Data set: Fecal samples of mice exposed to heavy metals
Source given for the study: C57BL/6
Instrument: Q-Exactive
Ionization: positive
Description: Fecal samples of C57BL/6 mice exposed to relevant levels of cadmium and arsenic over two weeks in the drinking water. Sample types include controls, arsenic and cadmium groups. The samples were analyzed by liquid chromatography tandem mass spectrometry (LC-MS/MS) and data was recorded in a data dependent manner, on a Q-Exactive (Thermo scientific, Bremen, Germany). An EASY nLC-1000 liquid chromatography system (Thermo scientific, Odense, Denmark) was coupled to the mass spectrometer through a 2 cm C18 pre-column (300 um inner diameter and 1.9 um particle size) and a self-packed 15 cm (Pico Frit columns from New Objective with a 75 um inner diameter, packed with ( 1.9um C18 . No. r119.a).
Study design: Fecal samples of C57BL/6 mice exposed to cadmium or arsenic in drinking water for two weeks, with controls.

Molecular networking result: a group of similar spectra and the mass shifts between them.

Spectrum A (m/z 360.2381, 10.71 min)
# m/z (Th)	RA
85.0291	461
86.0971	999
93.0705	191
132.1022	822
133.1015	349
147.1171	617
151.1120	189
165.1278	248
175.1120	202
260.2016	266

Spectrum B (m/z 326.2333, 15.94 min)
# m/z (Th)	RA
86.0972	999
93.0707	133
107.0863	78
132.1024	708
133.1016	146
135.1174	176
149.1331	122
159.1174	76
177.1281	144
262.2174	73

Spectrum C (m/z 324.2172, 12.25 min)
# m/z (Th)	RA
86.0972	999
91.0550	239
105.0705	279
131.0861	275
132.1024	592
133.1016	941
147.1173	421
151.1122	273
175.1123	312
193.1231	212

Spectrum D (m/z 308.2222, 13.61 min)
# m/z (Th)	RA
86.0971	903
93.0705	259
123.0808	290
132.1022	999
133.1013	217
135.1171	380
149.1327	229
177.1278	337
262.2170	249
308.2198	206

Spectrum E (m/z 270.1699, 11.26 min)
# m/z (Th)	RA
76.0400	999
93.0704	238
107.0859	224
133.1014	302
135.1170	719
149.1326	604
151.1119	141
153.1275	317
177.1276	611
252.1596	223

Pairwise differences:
B = C +H2 (2.0161)
A = C +H4O2 (36.0208)
B = D +H2O (18.0111)
B = E +C4H8 (56.0634)

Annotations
C: Tentative: JA-L-Ile (C18H29NO4, [M+H]+), CCC=CCC1C(=O)CCC1CC(=O)NC(C(=O)O)C(C)CC, or a close isomer. Class: Organic acids and derivatives / Carboxylic acids and derivatives.
B: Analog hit: JA-L-Ile | CCC=CCC1C(=O)CCC1CC(=O)NC(C(=O)O)C(C)CC | [M+H]+ | delta +2.0157 | +H2. Formula C18H31NO4, [M+H]+. The formula is firmer than the structure.
A: acylcarnitine; CAR 11:1;O2; C18H33NO6; [M+H]+. Only the carbons, unsaturation and extra oxygens of the chain are known.
D: Ion formula C18H30NO3+; adduct and structure open. Class: Carboxylic acids and derivatives.
E: C14H24NO4+; most likely C14H23NO4 as [M+H]+. No structure assigned. Class: Carboxylic acids and derivatives.
